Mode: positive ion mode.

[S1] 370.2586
84.044:100.0 C4H6NO+
144.066:77.4 C6H10NO3+
96.044:73.2 C5H6NO+
126.055:71.3 C6H8NO2+
292.227:8.0 C18H30NO2+
69.070:7.9 C5H9+
162.077:6.7 C6H12NO4+
98.060:6.3 C5H8NO+
121.064:5.8 C8H9O+
304.228:5.1 C19H30NO2+
177.125:4.7
305.775:4.6
109.101:4.4 C8H13+
342.172:4.1
ID: Ion formula C20H36NO5+; adduct and structure open. RT = 5.8 min

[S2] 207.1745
81.070:100.0 C6H9+
95.085:93.3 C7H11+
67.054:74.8 C5H7+
93.070:60.0 C7H9+
109.101:58.9 C8H13+
133.101:47.9 C10H13+
107.085:47.2 C8H11+
105.070:45.8 C8H9+
79.054:45.5 C6H7+
119.085:36.8 C9H11+
55.054:33.0 C4H7+
91.054:32.5 C7H7+
121.101:31.4 C9H13+
115.964:29.6
ID: Ion formula C14H23O+; adduct and structure open. RT = 5.9 min

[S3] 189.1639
105.070:100.0 C8H9+
91.054:90.6 C7H7+
119.085:84.3 C9H11+
133.101:82.7 C10H13+
95.085:75.7 C7H11+
81.070:65.5 C6H9+
79.054:59.3 C6H7+
107.085:52.0 C8H11+
147.117:48.1 C11H15+
55.054:46.8 C4H7+
189.164:44.9 C14H21+ precursor
93.070:41.0 C7H9+
67.054:37.6 C5H7+
84.081:25.6
ID: Precursor ion composition C14H21+; no structure assigned. RT = 5.9 min

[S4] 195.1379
79.054:100.0 C6H7+
93.070:59.0 C7H9+
81.070:51.5 C6H9+
69.070:48.3 C5H9+
109.065:45.6 C7H9O+
107.085:36.6 C8H11+
135.117:23.6 C10H15+
91.054:23.5 C7H7+
105.070:22.7 C8H9+
95.085:20.8 C7H11+
159.117:20.5 C12H15+
67.054:19.5 C5H7+
70.065:18.9
97.065:18.1 C6H9O+
ID: Precursor ion composition C12H19O2+; no structure assigned. RT = 6.0 min

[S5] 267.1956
95.085:100.0 C7H11+
109.101:77.2 C8H13+
81.070:66.0 C6H9+
67.054:43.6 C5H7+
123.079:23.1
123.117:19.4 C9H15+
124.087:16.3
93.070:12.5 C7H9+
79.054:10.7 C6H7+
55.054:10.6 C4H7+
107.086:10.5 C8H11+
69.070:9.1 C5H9+
69.033:8.8 C4H5O+
121.101:8.6 C9H13+
ID: Ion formula C16H27O3+; adduct and structure open. RT = 6.1 min

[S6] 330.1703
260.129:100.0 C15H18NO3+
71.049:29.6 C4H7O+
86.060:23.5 C4H8NO+
129.070:22.5 C10H9+
214.123:22.0 C14H16NO+
174.092:21.7 C11H12NO+
87.044:12.1 C4H7O2+
242.118:8.5 C15H16NO2+
157.064:8.4 C11H9O+
115.909:6.9
ID: Ion formula C19H24NO4+; adduct and structure open. RT = 6.1 min

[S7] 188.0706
160.076:100.0 C10H10NO+
145.052:40.5 C9H7NO+•
130.065:29.1 C9H8N+
188.071:21.3 C11H10NO2+ precursor
144.044:17.9 C9H6NO+
117.057:16.8 C8H7N+•
174.055:12.1 C10H8NO2+
132.081:11.4 C9H10N+
146.060:9.5 C9H8NO+
156.044:6.3 C10H6NO+
86.060:3.6
128.049:3.3
90.947:3.1
71.056:3.0
ID: Ion formula C11H10NO2+; adduct and structure open. RT = 6.2 min

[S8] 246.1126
200.107:100.0 C13H14NO+
143.085:41.3 C11H11+
171.081:11.6 C12H11O+
172.112:11.2 C12H14N+
172.088:7.5
70.065:6.0 C4H8N+
91.054:5.8 C7H7+
246.112:3.7 C14H16NO3+ precursor
71.068:3.5
128.062:3.3
121.083:3.2
99.906:2.7
131.085:2.7
116.976:2.6
ID: Ion formula C14H16NO3+; adduct and structure open. RT = 6.3 min

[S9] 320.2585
91.054:100.0 C7H7+
320.259:28.0 C20H34NO2+ precursor
228.196:27.6 C13H26NO2+
136.062:3.7
ID: C20H34NO2+; most likely C20H34NO2 as [M]+. No structure assigned. RT = 6.4 min.
Ranked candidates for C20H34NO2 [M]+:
  C[N+](C)(CCCCCCCCCCC(=O)O)Cc1ccccc1 (in silico) 0.20
  none of these 0.80

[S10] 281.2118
109.102:100.0 C8H13+
67.054:34.5 C5H7+
95.086:31.2 C7H11+
81.070:19.7 C6H9+
93.070:11.1 C7H9+
135.118:10.9 C10H15+
121.102:9.9 C9H13+
79.055:7.9 C6H7+
107.086:6.3 C8H11+
123.118:5.6 C9H15+
137.097:5.0 C9H13O+
69.070:4.8 C5H9+
83.086:4.8 C6H11+
91.054:4.6 C7H7+
ID: Ion formula C17H29O3+; adduct and structure open. RT = 6.5 min

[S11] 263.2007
93.070:100.0 C7H9+
107.085:75.7 C8H11+
81.070:68.8 C6H9+
95.085:67.4 C7H11+
121.101:65.2 C9H13+
79.054:47.6 C6H7+
67.054:43.4 C5H7+
135.117:43.3 C10H15+
109.101:31.3 C8H13+
119.085:30.4 C9H11+
105.070:30.1 C8H9+
91.054:28.4 C7H7+
55.054:26.3 C4H7+
263.201:23.8 C17H27O2+ precursor
ID: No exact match. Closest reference: FA 18:3;O ([M+H-H2O]+ 277.2162), shifted by -14.0157 (-CH2). Ion formula C17H27O2+. The formula is firmer than the structure. RT = 6.5 min

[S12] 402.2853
84.044:100.0 C4H6NO+
126.055:73.0 C6H8NO2+
96.044:62.6 C5H6NO+
144.065:28.5 C6H10NO3+
306.243:20.1 C19H32NO2+
318.243:7.8 C20H32NO2+
162.076:3.9
384.275:3.4
98.060:3.3
ID: Ion formula C21H40NO6+; adduct and structure open. Class: Organooxygen compounds. RT = 6.5 min

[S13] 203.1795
105.070:100.0 C8H9+
119.085:84.0 C9H11+
91.054:79.5 C7H7+
133.101:77.5 C10H13+
95.085:75.5 C7H11+
147.117:66.4 C11H15+
67.054:50.4 C5H7+
81.070:49.9 C6H9+
93.070:48.2 C7H9+
107.085:40.3 C8H11+
203.180:37.7 C15H23+ precursor
109.101:34.9 C8H13+
55.054:34.9 C4H7+
79.054:33.1 C6H7+
ID: Ion formula C15H23+; adduct and structure open. RT = 6.6 min

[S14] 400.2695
126.056:100.0 C6H8NO2+
96.045:74.3 C5H6NO+
84.045:33.8 C4H6NO+
334.239:27.4
322.241:8.6
144.066:7.2
69.070:7.2 C5H9+
83.086:6.9 C6H11+
97.101:6.7 C7H13+
239.203:5.8
222.990:5.7
81.070:5.2 C6H9+
318.756:5.0
68.909:4.6
ID: Ion formula C21H38NO6+; adduct and structure open. RT = 6.7 min

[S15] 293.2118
81.070:100.0 C6H9+
67.054:83.3 C5H7+
93.070:74.8 C7H9+
95.085:73.5 C7H11+
79.054:55.1 C6H7+
121.101:52.0 C9H13+
109.101:43.7 C8H13+
107.085:40.6 C8H11+
91.054:34.9 C7H7+
69.070:32.4 C5H9+
133.101:25.5 C10H13+
135.117:18.7 C10H15+
83.085:17.7 C6H11+
105.070:17.6 C8H9+
ID: Ion formula C18H29O3+; adduct and structure open. Class: Fatty Acyls. RT = 6.8 min

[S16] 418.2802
196.082:100.0 C6H14NO6+
132.065:34.8 C5H10NO3+
178.071:19.2 C6H12NO5+
150.076:11.1 C5H12NO4+
160.060:8.2 C6H10NO4+
114.055:7.9 C5H8NO2+
81.070:7.2 C6H9+
240.232:5.7 C15H30NO+
109.101:5.1 C8H13+
72.044:4.8 C3H6NO+
223.206:4.4 C15H27O+
111.082:4.3
198.001:4.2
96.045:3.9
ID: C21H40NO7+; most likely C21H39NO7 as [M+H]+. No structure assigned. RT = 6.9 min

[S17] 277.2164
93.070:100.0 C7H9+
135.117:79.8 C10H15+
107.085:78.7 C8H11+
81.070:77.3 C6H9+
95.085:69.2 C7H11+
79.054:53.2 C6H7+
121.101:50.4 C9H13+
67.054:44.6 C5H7+
105.070:33.7 C8H9+
149.133:31.8 C11H17+
91.054:30.0 C7H7+
109.101:30.0 C8H13+
133.101:25.5 C10H13+
119.085:23.2 C9H11+
ID: Ion formula C18H29O2+; adduct and structure open. RT = 7.1 min

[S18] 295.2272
81.070:100.0 C6H9+
123.117:78.3 C9H15+
67.054:56.6 C5H7+
109.101:38.3 C8H13+
95.085:34.2 C7H11+
57.033:32.3 C3H5O+
93.070:19.2 C7H9+
121.101:18.3 C9H13+
79.054:14.9 C6H7+
135.117:14.4 C10H15+
107.085:14.0 C8H11+
133.101:11.9 C10H13+
91.054:10.0 C7H7+
69.070:8.9 C5H9+
ID: Ion formula C18H31O3+; adduct and structure open. RT = 7.3 min

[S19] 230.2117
170.190:100.0 C11H24N+
55.054:18.3 C4H7+
69.070:12.1 C5H9+
97.101:9.3 C7H13+
83.085:8.9 C6H11+
57.070:5.7 C4H9+
81.070:2.7
71.085:2.4
230.212:2.4 C13H28NO2+ precursor
95.085:2.3
ID: C13H28NO2+; most likely C13H27NO2 as [M+H]+. No structure assigned. Class: Carboxylic acids and derivatives. RT = 7.4 min

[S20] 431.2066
119.085:100.0 C9H11+
135.080:36.8 C9H11O+
107.085:25.3 C8H11+
269.234:4.2
91.054:4.2 C7H7+
95.085:4.0
330.695:3.8
315.038:3.8
116.001:3.5
ID: Ion formula C24H31O7+; adduct and structure open. RT = 7.4 min

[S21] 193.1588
95.085:100.0 C7H11+
81.070:90.0 C6H9+
67.054:71.2 C5H7+
93.070:34.2 C7H9+
119.085:29.7 C9H11+
91.054:28.3 C7H7+
79.054:27.2 C6H7+
175.148:26.7 C13H19+
133.101:25.1 C10H13+
107.085:21.3 C8H11+
55.054:18.1 C4H7+
105.070:17.9 C8H9+
109.101:16.5 C8H13+
193.158:13.9 C13H21O+ precursor
ID: Ion formula C13H21O+; adduct and structure open. RT = 7.4 min

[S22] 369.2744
130.050:100.0 C5H8NO3+
129.066:42.1 C5H9N2O2+
84.044:41.0 C4H6NO+
147.076:30.2 C5H11N2O3+
83.060:17.5 C4H7N2+
101.071:7.9 C4H9N2O+
102.055:6.6 C4H8NO2+
81.070:5.6 C6H9+
69.070:4.9 C5H9+
123.116:4.3 C9H15+
223.207:3.3
109.102:3.3
335.103:2.9
67.054:2.8
ID: C20H37N2O4+; most likely C20H36N2O4 as [M+H]+. No structure assigned. Class: Carboxylic acids and derivatives. RT = 7.4 min

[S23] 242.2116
95.085:100.0 C7H11+
182.191:45.5 C12H24N+
81.070:38.9 C6H9+
67.054:32.9 C5H7+
109.101:32.3 C8H13+
55.054:22.9 C4H7+
83.085:13.6 C6H11+
69.070:10.7 C5H9+
56.049:6.6 C3H6N+
123.117:5.3 C9H15+
165.164:4.7 C12H21+
97.101:4.1 C7H13+
79.054:4.0
242.212:3.7 C14H28NO2+ precursor
ID: Ion formula C14H28NO2+; adduct and structure open. RT = 7.5 min

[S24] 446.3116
130.050:100.0 C5H8NO3+
148.060:67.9 C5H10NO4+
88.039:61.9 C3H6NO2+
84.044:50.2 C4H6NO+
446.313:34.5 C23H44NO7+ precursor
102.055:21.3 C4H8NO2+
428.302:18.9 C23H42NO6+
95.086:8.7 C7H11+
298.276:8.5
272.185:8.5 C14H26NO4+
97.101:7.3 C7H13+
69.070:7.0 C5H9+
109.101:6.8 C8H13+
83.085:6.4 C6H11+
ID: C23H44NO7+; most likely C23H43NO7 as [M+H]+. No structure assigned. Class: Carboxylic acids and derivatives. RT = 7.5 min.
Ranked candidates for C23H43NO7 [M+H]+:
  CCCCCCC(O)CCCCCCCCC(O)CC(=O)NC(CCC(=O)O)C(=O)O (in silico) 0.05
  CCCCCC(OC(=O)CCC(N)C(=O)O)C(O)CCCCCCCCCCC(=O)O 0.05
  none of these 0.90

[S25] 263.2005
93.070:100.0 C7H9+
79.054:65.2 C6H7+
107.085:64.6 C8H11+
135.117:62.1 C10H15+
81.070:62.0 C6H9+
95.085:52.8 C7H11+
121.101:51.1 C9H13+
67.054:35.3 C5H7+
91.054:29.1 C7H7+
105.070:26.1 C8H9+
55.054:19.5 C4H7+
119.085:17.8 C9H11+
149.133:16.0 C11H17+
109.101:14.5 C8H13+
ID: Ion formula C17H27O2+; adduct and structure open. RT = 7.6 min

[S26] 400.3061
354.301:100.0 C21H40NO3+
400.307:27.7 C22H42NO5+ precursor
86.096:19.0 C5H12N+
336.291:18.4 C21H38NO2+
81.070:8.3 C6H9+
268.229:6.1
95.085:5.0 C7H11+
101.059:4.9 C5H9O2+
112.894:4.5
69.070:4.4 C5H9+
230.215:3.9
ID: C22H42NO5+; most likely C22H41NO5 as [M+H]+. No structure assigned. Class: Carboxylic acids and derivatives. RT = 7.8 min.
Ranked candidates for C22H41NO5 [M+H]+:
  CCC(C)C(NC(=O)CCCCCCCCCCCCCCC(=O)O)C(=O)O (in silico) 0.17
  none of these 0.83

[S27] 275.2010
91.055:100.0 C7H7+
119.086:69.8 C9H11+
105.070:69.3 C8H9+
133.102:66.2
67.054:52.2 C5H7+
81.070:51.8 C6H9+
93.070:44.1 C7H9+
95.086:36.4 C7H11+
79.055:36.0 C6H7+
275.203:32.1 C18H27O2+ precursor
147.118:29.2
131.086:26.0
107.049:25.4 C7H7O+
117.071:25.0 C9H9+
ID: Ion formula C18H27O2+; adduct and structure open. Class: Fatty Acyls. RT = 7.8 min

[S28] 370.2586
130.050:100.0 C5H8NO3+
148.060:90.5 C5H10NO4+
84.044:68.9 C4H6NO+
102.055:33.3 C4H8NO2+
143.082:11.7
211.144:7.9
81.070:7.8 C6H9+
69.070:7.2 C5H9+
86.096:6.2 C5H12N+
109.101:6.2 C8H13+
95.085:4.8 C7H11+
67.054:4.5 C5H7+
123.117:3.8
83.085:3.2
ID: C20H36NO5+; most likely C20H35NO5 as [M+H]+. No structure assigned. Class: Carboxylic acids and derivatives. RT = 7.9 min

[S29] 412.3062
366.300:100.0 C22H40NO3+
412.306:31.5 C23H42NO5+ precursor
348.289:31.0 C22H38NO2+
72.080:22.9 C4H10N+
95.085:8.9 C7H11+
81.069:8.3 C6H9+
121.101:5.8 C9H13+
109.101:5.7 C8H13+
110.096:5.3 C7H12N+
107.085:5.1 C8H11+
70.065:4.5 C4H8N+
84.080:4.5 C5H10N+
135.117:4.0 C10H15+
86.096:4.0
ID: C23H42NO5+; most likely C23H41NO5 as [M+H]+. No structure assigned. RT = 8.1 min

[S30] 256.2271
95.085:100.0 C7H11+
196.206:44.3 C13H26N+
81.070:42.0 C6H9+
67.054:34.8 C5H7+
55.054:22.3 C4H7+
109.101:18.8 C8H13+
69.070:16.3 C5H9+
97.101:11.4 C7H13+
123.117:8.7 C9H15+
56.049:6.7
57.070:6.6 C4H9+
102.091:6.5
83.085:5.7 C6H11+
88.075:5.5
ID: Ion formula C15H30NO2+; adduct and structure open. RT = 8.2 min

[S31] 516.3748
89.059:100.0 C4H9O2+
133.086:47.1 C6H13O3+
85.101:25.7 C6H13+
177.112:8.7 C8H17O4+
73.065:6.2 C4H9O+
87.044:6.1 C4H7O2+
117.091:6.0 C6H13O2+
100.135:5.3
ID: C24H54NO10+; most likely C24H50O10 as [M+NH4]+. No structure assigned. Class: Organooxygen compounds. RT = 8.2 min.
Ranked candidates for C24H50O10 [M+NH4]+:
  CCCCCCOCCOCCOCCOCCOCCOCCOCCOCCOCCO 0.47
  CCC(C)CCOCCOCCOCCOCCOCCOCCOCCOCCOCCO (in silico) 0.03
  none of these 0.50

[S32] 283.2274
95.085:100.0 C7H11+
81.070:73.6 C6H9+
109.101:67.5 C8H13+
67.054:52.9 C5H7+
69.070:26.5 C5H9+
93.070:23.3 C7H9+
123.117:21.9 C9H15+
121.101:18.1 C9H13+
79.054:16.5 C6H7+
83.085:16.0 C6H11+
107.085:14.4 C8H11+
135.117:14.4 C10H15+
265.217:8.6 C17H29O2+
149.133:8.3 C11H17+
ID: Ion formula C17H31O3+; adduct and structure open. RT = 8.3 min

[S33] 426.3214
380.316:100.0 C23H42NO3+
426.322:32.8 C24H44NO5+ precursor
362.305:27.1 C23H40NO2+
86.096:20.0 C5H12N+
95.086:7.8 C7H11+
81.070:7.2 C6H9+
135.117:5.5 C10H15+
67.054:5.4 C5H7+
69.070:5.2 C5H9+
121.101:4.8 C9H13+
294.243:4.5 C18H32NO2+
107.085:4.4 C8H11+
109.101:4.0
132.101:3.9
ID: C24H44NO5+; most likely C24H43NO5 as [M+H]+. No structure assigned. RT = 8.4 min

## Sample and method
Organism or sample type: Amycolatopsis japonicum
MS platform: Orbitrap ID-X
Preparation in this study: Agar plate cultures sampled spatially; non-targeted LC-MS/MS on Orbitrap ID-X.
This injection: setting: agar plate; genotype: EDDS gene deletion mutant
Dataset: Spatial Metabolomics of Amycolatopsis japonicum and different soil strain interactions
